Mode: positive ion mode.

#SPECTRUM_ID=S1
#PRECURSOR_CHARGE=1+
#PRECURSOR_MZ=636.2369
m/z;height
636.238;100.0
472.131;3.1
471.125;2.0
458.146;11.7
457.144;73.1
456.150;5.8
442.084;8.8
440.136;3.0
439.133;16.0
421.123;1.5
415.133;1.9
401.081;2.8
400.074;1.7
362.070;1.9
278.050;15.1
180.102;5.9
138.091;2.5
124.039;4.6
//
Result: Unknown. It comes off at 238 s.

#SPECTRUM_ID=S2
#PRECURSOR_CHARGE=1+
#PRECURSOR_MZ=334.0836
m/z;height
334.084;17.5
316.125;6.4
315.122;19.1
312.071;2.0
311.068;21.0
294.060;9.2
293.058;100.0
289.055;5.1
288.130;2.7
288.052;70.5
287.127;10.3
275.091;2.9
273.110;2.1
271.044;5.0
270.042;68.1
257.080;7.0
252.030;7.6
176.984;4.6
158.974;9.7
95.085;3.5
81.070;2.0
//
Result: No confident match or formula. It comes off at 236 s.

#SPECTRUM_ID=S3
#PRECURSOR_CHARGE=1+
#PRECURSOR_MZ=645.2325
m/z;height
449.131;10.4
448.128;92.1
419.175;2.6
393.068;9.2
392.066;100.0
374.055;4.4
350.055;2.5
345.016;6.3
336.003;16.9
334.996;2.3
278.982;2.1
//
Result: No confident match or formula. It comes off at 253 s.

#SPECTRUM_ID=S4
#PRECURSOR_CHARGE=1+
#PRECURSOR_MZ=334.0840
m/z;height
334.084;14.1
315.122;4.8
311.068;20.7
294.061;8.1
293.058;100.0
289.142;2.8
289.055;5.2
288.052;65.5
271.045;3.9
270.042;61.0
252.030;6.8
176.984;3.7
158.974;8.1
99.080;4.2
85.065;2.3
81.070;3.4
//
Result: No confident match or formula. It comes off at 247 s.

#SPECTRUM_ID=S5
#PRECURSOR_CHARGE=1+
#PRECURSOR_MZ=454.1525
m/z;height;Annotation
437.174;29.5;
435.116;13.2;
422.094;12.7;
421.091;22.9;
417.107;15.9;
349.184;26.6;
331.173;11.3;
292.125;12.1;
291.122;100.0;C16H19O5+
273.112;26.6;C16H17O4+
257.044;11.4;C14H9O5+
229.049;11.5;C13H9O4+
205.049;14.0;C11H9O4+
195.028;25.7;C9H7O5+
193.049;41.6;C10H9O4+
191.070;12.2;C11H11O3+
169.049;22.1;C8H9O4+
167.034;20.6;C8H7O4+
164.037;9.9;C5H10NO3S+
151.072;22.7;
151.039;26.0;C8H7O3+
141.091;11.1;C8H13O2+
123.080;76.0;C8H11O+
123.044;14.6;C7H7O2+
122.027;12.6;C3H8NO2S+
95.085;52.3;C7H11+
81.070;24.9;C6H9+
74.096;11.3;C4H12N+
//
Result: C21H28NO8S+; most likely C21H27NO8S as [M+H]+. No structure assigned. (p = 0.92). It comes off at 243 s.
Ranked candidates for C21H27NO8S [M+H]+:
CC(=O)NC(CSC1CCCC(C)OC(=O)Cc2cc(O)cc(O)c2C(=O)C1)C(=O)O (in silico), p=20%
other, p=80%

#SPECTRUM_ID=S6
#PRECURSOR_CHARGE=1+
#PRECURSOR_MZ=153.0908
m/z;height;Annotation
153.091;100.0;C9H13O2+ precursor
136.084;2.6;
135.080;42.0;C9H11O+ loss of H2O
126.099;1.3;
126.091;2.3;
125.096;28.1;C8H13O+ loss of CO
125.060;1.2;
115.039;13.2;
112.083;2.2;
112.039;4.3;
111.080;43.2;C7H11O+ loss of C2H2O
111.044;2.8;C6H7O2+ loss of C3H6
110.060;1.5;
109.065;3.4;C7H9O+ loss of C2H4O
107.085;16.4;C8H11+ loss of CH2O2
105.070;1.7;C8H9+ loss of CH4O2
97.065;2.6;C6H9O+ loss of C3H4O
97.028;17.5;C5H5O2+ loss of C4H8
95.049;1.3;
93.070;14.2;C7H9+ loss of C2H4O2
91.054;3.3;C7H7+ loss of C2H6O2
84.081;2.2;
83.049;2.3;C5H7O+ loss of C4H6O
81.070;2.3;C6H9+ loss of C3H4O2
79.054;5.2;C6H7+ loss of C3H6O2
69.070;2.1;C5H9+ loss of C4H4O2
69.033;2.4;C4H5O+ loss of C5H8O
55.018;12.1;C3H3O+ loss of C6H10O
//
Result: The ion is C9H13O2+. (p = 1.00). It comes off at 236 s.

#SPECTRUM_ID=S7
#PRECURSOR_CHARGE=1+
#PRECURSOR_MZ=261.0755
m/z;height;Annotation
261.075;100.0;C14H13O5+ precursor
244.068;5.0;
243.065;63.1;C14H11O4+ loss of H2O
233.080;17.0;C13H13O4+ loss of CO
219.065;3.3;C12H11O4+ loss of C2H2O
218.089;2.2;
217.085;29.0;C13H13O3+ loss of CO2
216.073;1.5;
215.070;24.4;C13H11O3+ loss of CH2O2
205.086;2.5;C12H13O3+ loss of C2O2
201.054;1.3;
199.075;4.7;C13H11O2+ loss of CH2O3
189.091;2.9;C12H13O2+ loss of C2O3
188.078;1.5;
187.075;23.8;C12H11O2+ loss of C2H2O3
184.052;5.4;
177.091;1.6;
175.075;1.7;
172.051;1.4;
171.080;1.6;
167.049;2.5;
161.060;1.5;
159.080;2.8;C11H11O+
55.018;1.3;
//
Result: The ion is C14H13O5+. Possibly formed in the source. (p = 1.00). It comes off at 254 s.

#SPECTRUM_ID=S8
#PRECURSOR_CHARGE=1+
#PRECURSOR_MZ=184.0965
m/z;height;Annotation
184.097;100.0;C9H14NO3+ precursor
168.073;1.3;
167.070;24.0;C9H11O3+ loss of NH3
166.086;11.7;C9H12NO2+ loss of H2O
157.086;5.3;C8H13O3+ loss of HCN
149.059;1.2;
142.086;3.5;C7H12NO2+ loss of C2H2O
142.050;4.5;C6H8NO3+ loss of C3H6
140.079;1.9;
139.075;41.0;C8H11O2+ loss of CH3NO
138.091;1.0;
126.063;1.0;
125.060;29.4;C7H9O2+ loss of C2H5NO
125.023;1.7;C6H5O3+ loss of C3H9N
124.076;2.7;C7H10NO+ loss of C2H4O2
121.065;3.6;C8H9O+ loss of CH5NO2
114.091;1.0;
111.080;2.3;C7H11O+ loss of C2H3NO2
107.049;1.4;
100.075;1.4;
100.039;1.2;
97.065;4.2;C6H9O+ loss of C3H5NO2
97.028;0.9;
93.070;1.2;
83.049;1.5;
72.081;3.4;C4H10N+
//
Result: C9H14NO3+; most likely C9H13NO3 as [M+H]+. No structure assigned. (p = 0.93). It comes off at 242 s.
Ranked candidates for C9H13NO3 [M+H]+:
3-Aipta, CC(=O)C1=C(O)C(C(C)C)NC1=O, p=15%
other, p=85%

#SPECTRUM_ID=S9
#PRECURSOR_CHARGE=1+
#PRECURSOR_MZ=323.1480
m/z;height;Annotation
291.122;13.6;C16H19O5+ loss of CH4O
273.112;9.8;C16H17O4+ loss of CH6O2
245.117;4.7;C15H17O3+ loss of C2H6O3
227.106;3.5;
196.032;3.8;
195.028;75.3;C9H7O5+
193.049;18.1;C10H9O4+
189.054;5.0;C11H9O3+
173.117;6.2;C9H17O3+
169.049;31.4;C8H9O4+
168.037;4.0;
167.034;82.4;C8H7O4+
165.054;5.4;C9H9O3+
155.106;41.8;C9H15O2+
151.039;5.7;C8H7O3+
141.091;9.2;C8H13O2+
124.084;3.7;
123.080;80.5;C8H11O+
123.044;45.5;C7H7O2+
113.096;23.1;C7H13O+
99.080;33.6;C6H11O+
97.101;12.2;C7H13+
95.085;86.7;C7H11+
81.070;100.0;C6H9+
79.054;6.2;C6H7+
71.049;23.9;C4H7O+
67.054;3.9;
55.054;12.1;C4H7+
//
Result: The ion is C17H23O6+. (p = 1.00). It comes off at 249 s.

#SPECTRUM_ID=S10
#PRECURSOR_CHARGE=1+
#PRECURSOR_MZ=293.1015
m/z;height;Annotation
293.101;4.4;C15H17O6+ precursor
276.095;2.0;
275.118;4.3;
275.091;22.2;C15H15O5+ loss of H2O
274.115;24.7;
258.084;8.1;
257.080;100.0;C15H13O4+ loss of 2 H2O
247.123;3.3;
247.096;3.2;C14H15O4+ loss of CH2O2
246.120;19.5;
245.117;2.4;
243.064;2.0;
239.070;9.9;C15H11O3+ loss of 3 H2O
231.101;5.1;C14H15O3+ loss of CH2O3
229.085;22.0;C14H13O3+ loss of CH2O2 + H2O
225.054;2.4;C14H9O3+ loss of CH8O3
219.065;3.0;
215.070;2.1;C13H11O3+ loss of C2H6O3
213.091;4.9;C14H13O2+ loss of CH4O4
211.075;3.9;C14H11O2+ loss of CH6O4
203.106;2.8;C13H15O2+ loss of C2H2O4
201.091;7.1;C13H13O2+ loss of C2H4O4
198.067;2.6;
197.059;2.7;C13H9O2+ loss of C2H8O4
81.070;2.5;
69.033;2.9;
//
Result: Tentative: Altenuene (C15H16O6, [M+H]+), COc1cc(O)c2c(c1)C1=CC(O)C(O)CC1(C)OC2=O, or a close isomer. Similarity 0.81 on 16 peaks. It comes off at 244 s.

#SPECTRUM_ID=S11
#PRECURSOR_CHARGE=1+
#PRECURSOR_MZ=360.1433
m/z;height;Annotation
360.143;100.0;C19H22NO6+ precursor
343.136;2.3;
342.133;21.2;C19H20NO5+ loss of H2O
332.148;3.1;C18H22NO5+ loss of CO
324.122;2.4;
315.119;1.6;
314.138;2.3;
299.127;4.3;C18H19O4+ loss of CH3NO2
286.143;2.1;
276.058;1.6;
275.054;21.6;C14H11O6+ loss of C5H11N
271.132;2.2;
258.048;5.5;
257.044;74.1;C14H9O5+
248.063;1.5;
247.060;20.1;C13H11O5+
235.060;9.5;C12H11O5+
231.065;12.9;C13H11O4+
230.080;2.3;
229.049;2.6;
226.107;17.8;C11H16NO4+
219.065;8.5;C12H11O4+
217.049;3.7;C12H9O4+
208.096;1.5;
203.070;3.8;C12H11O3+
191.070;5.4;C11H11O3+
86.096;2.7;
84.081;4.2;C5H10N+
//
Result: C19H22NO6+; most likely C19H21NO6 as [M+H]+. No structure assigned. (p = 0.82). It comes off at 256 s.

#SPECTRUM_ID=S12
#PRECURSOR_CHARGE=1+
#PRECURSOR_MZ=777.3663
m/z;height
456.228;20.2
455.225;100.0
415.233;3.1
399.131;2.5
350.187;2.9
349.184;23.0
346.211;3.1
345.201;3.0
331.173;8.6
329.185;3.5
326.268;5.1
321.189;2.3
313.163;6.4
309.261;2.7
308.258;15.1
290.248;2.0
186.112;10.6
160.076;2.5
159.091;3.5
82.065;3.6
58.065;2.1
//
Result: No confident match or formula. It comes off at 251 s.

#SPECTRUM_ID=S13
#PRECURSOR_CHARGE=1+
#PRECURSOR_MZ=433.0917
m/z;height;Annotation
433.092;100.0;C19H22NaO8S+ precursor
415.232;1.1;
415.081;6.9;C19H20NaO7S+ loss of H2O
389.102;2.8;C18H22NaO6S+ loss of CO2
387.085;1.4;
361.107;3.8;C17H22NaO5S+ loss of C2O3
320.160;1.0;
314.107;4.8;
313.104;48.5;C16H18NaO5+
272.081;1.2;
238.154;1.5;
235.107;1.3;
214.119;1.7;
199.144;1.1;
191.031;2.0;C8H8NaO4+
160.075;2.7;
150.091;3.1;
143.081;25.4;
115.086;12.3;
86.096;1.2;
58.065;8.3;
//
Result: C19H22NaO8S+; most likely C19H22O8S as [M+Na]+. No structure assigned. Another ion of the same compound would help confirm this. (p = 0.91). It comes off at 244 s.

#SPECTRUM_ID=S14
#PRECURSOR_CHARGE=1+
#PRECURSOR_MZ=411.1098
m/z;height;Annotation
411.110;3.8;C19H23O8S+ precursor
375.089;4.6;C19H19O6S+ loss of 2 H2O
329.083;4.4;C18H17O4S+ loss of CH6O4
305.011;4.0;
277.016;2.2;
273.112;5.3;C16H17O4+
244.071;2.8;
243.068;38.6;C11H15O4S+
225.058;5.6;C11H13O3S+
207.047;3.3;
205.049;2.6;
199.078;14.9;C10H15O2S+
197.063;3.3;
195.029;4.6;C9H7O5+
193.049;3.9;
179.052;3.8;
170.053;3.3;
169.049;64.6;C8H9O4+
167.034;10.5;C8H7O4+
151.057;4.0;C9H11S+
129.000;6.3;C5H5O2S+
124.047;4.3;
123.044;100.0;C7H7O2+
117.070;2.3;
113.042;7.0;C6H9S+
95.085;3.3;
85.010;5.5;C4H5S+
81.070;4.3;C6H9+
//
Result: C19H23O8S+; most likely C19H22O8S as [M+H]+. No structure assigned. (p = 0.98). It comes off at 256 s.
Ranked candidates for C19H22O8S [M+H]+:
Cyclothiocurvularin A, CC1CCCC2SCC(O)(C(=O)O)C2C(=O)c2c(O)cc(O)cc2CC(=O)O1, p=31%
other, p=69%

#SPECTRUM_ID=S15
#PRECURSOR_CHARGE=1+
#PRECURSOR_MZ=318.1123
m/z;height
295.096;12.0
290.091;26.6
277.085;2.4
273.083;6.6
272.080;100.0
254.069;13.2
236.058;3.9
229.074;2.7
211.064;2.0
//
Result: Unknown. It comes off at 237 s.

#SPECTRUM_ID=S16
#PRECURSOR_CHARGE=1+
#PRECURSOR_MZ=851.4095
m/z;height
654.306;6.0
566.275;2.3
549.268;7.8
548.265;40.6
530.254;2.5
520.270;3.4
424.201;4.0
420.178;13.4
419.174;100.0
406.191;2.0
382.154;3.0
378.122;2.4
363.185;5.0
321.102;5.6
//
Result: Unknown. It comes off at 249 s.

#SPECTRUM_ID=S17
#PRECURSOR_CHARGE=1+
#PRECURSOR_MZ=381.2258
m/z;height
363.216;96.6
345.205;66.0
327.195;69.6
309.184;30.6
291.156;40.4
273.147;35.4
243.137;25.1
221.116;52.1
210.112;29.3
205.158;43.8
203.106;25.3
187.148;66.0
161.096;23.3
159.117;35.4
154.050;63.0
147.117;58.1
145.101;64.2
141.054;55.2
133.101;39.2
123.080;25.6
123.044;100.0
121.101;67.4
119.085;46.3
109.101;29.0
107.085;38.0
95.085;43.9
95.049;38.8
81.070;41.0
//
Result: No annotation. It comes off at 242 s.

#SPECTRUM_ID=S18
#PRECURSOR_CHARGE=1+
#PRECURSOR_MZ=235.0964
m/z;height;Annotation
235.096;100.0;C13H15O4+ precursor
218.089;4.2;
217.085;56.6;C13H13O3+ loss of H2O
213.090;1.3;
202.062;1.3;
199.075;1.4;
193.049;1.3;
192.073;3.3;
191.070;55.2;C11H11O3+ loss of C2H4O
190.095;1.3;
189.091;19.4;C12H13O2+ loss of CH2O2
185.059;9.8;C12H9O2+ loss of CH6O2
175.075;18.1;C11H11O2+ loss of C2H4O2
174.136;2.0;
174.067;5.8;C11H10O2+•
161.096;10.0;C11H13O+ loss of C2H2O3
161.059;2.0;
158.072;1.5;
157.064;1.4;
151.039;2.6;C8H7O3+ loss of C5H8O
135.080;1.4;
133.101;1.3;
131.085;1.1;
129.070;2.2;
126.018;1.2;
119.085;1.8;
105.070;1.2;
//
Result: C13H15O4+; most likely C13H14O4 as [M+H]+. No structure assigned. (p = 0.82). It comes off at 235 s.

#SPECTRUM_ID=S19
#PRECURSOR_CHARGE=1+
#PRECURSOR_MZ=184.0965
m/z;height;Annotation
184.096;100.0;C9H14NO3+ precursor
168.073;1.1;
167.070;22.7;C9H11O3+ loss of NH3
166.086;10.3;C9H12NO2+ loss of H2O
157.086;5.5;C8H13O3+ loss of HCN
149.059;0.9;
142.086;3.4;C7H12NO2+ loss of C2H2O
142.050;3.8;C6H8NO3+ loss of C3H6
140.079;1.8;
139.075;40.3;C8H11O2+ loss of CH3NO
138.091;1.1;
126.063;1.2;
125.059;29.7;C7H9O2+ loss of C2H5NO
125.023;1.4;
124.075;2.8;C7H10NO+ loss of C2H4O2
121.065;3.6;C8H9O+ loss of CH5NO2
114.091;1.2;
111.080;2.6;C7H11O+ loss of C2H3NO2
107.049;1.2;
100.076;1.0;
100.039;0.9;
97.065;3.8;C6H9O+ loss of C3H5NO2
97.028;0.9;
93.070;1.3;
83.049;1.7;C5H7O+
81.070;0.9;
72.081;2.9;C4H10N+
//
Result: C9H14NO3+; most likely C9H13NO3 as [M+H]+. No structure assigned. (p = 0.93). It comes off at 253 s.
Ranked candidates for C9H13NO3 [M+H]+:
3-Aipta, CC(=O)C1=C(O)C(C(C)C)NC1=O, p=15%
other, p=85%

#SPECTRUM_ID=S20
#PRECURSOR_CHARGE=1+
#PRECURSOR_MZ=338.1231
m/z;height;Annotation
321.116;9.7;
321.059;5.7;
320.112;100.0;C16H18NO6+ loss of H2O
319.153;4.9;
303.104;4.0;
303.050;5.9;
302.102;36.9;C16H16NO5+ loss of 2 H2O
301.143;5.0;
277.070;3.7;
274.107;5.0;C15H16NO4+ loss of CH2O2 + H2O
235.023;31.8;C11H7O6+
231.954;5.4;
231.065;7.1;C13H11O4+
221.078;5.3;
217.013;38.2;
194.117;59.8;C11H16NO2+
189.018;4.8;
179.106;6.0;C11H15O2+
177.127;3.9;
176.107;8.7;C11H14NO+
161.096;7.7;C11H13O+
136.112;4.7;C9H14N+
133.101;4.4;C10H13+
127.039;3.8;
119.085;6.2;C9H11+
87.044;3.9;
86.096;73.9;C5H12N+
69.070;4.9;C5H9+
//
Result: Best ion formula, uncertain: C16H20NO7+. (p = 0.70). It comes off at 243 s.

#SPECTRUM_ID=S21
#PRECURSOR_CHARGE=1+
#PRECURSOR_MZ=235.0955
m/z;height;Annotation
235.096;100.0;C13H15O4+ precursor
218.089;4.8;
217.157;2.8;
217.085;62.0;C13H13O3+ loss of H2O
217.050;1.6;
199.148;1.6;
192.073;3.4;
191.070;52.7;C11H11O3+ loss of C2H4O
189.164;1.6;
189.091;20.1;C12H13O2+ loss of CH2O2
185.059;10.0;C12H9O2+ loss of CH6O2
175.148;1.8;
175.110;1.7;
175.075;18.2;C11H11O2+ loss of C2H4O2
174.067;5.7;
161.096;11.1;C11H13O+ loss of C2H2O3
161.060;2.2;
158.072;1.7;
157.065;1.6;
151.039;2.6;C8H7O3+ loss of C5H8O
133.101;2.0;
131.085;1.5;
129.070;2.3;
120.081;3.0;
119.085;1.7;
107.085;1.5;
105.070;1.4;
95.085;1.5;
//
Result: C13H15O4+; most likely C13H14O4 as [M+H]+. No structure assigned. (p = 0.83). It comes off at 245 s.

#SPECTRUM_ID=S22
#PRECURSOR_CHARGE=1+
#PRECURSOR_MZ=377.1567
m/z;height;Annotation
377.158;100.0;C18H26NaO7+ precursor
360.149;4.9;
360.053;7.1;
359.184;3.1;
359.146;37.6;C18H24NaO6+ loss of H2O
342.043;3.2;
341.174;6.5;
331.122;14.1;
323.163;3.3;
314.047;2.6;
313.180;2.2;
303.127;1.8;
295.168;2.2;
275.125;5.4;C14H20NaO4+
272.091;15.5;
220.053;3.2;
219.138;4.6;C14H19O2+
201.127;3.4;C14H17O+
173.132;2.3;C13H17+
151.039;5.9;C8H7O3+
145.101;3.1;C11H13+
123.044;3.2;C7H7O2+
121.101;1.8;
95.085;2.6;C7H11+
95.049;2.0;C6H7O+
86.096;1.9;
81.070;1.7;C6H9+
58.065;1.9;
//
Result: C18H26NaO7+; most likely C18H26O7 as [M+Na]+. No structure assigned. (p = 0.94). It comes off at 235 s.

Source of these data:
Organism: Alternaria
MS platform: Q Exactive
Extract: ethyl acetate
Time: 3 weeks
Material: fungal culture extract
Method: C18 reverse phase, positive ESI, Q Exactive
Data set: Chemical and Genetic Fungal Diversity
Tags: LCMS, ALTERNARIA
Repository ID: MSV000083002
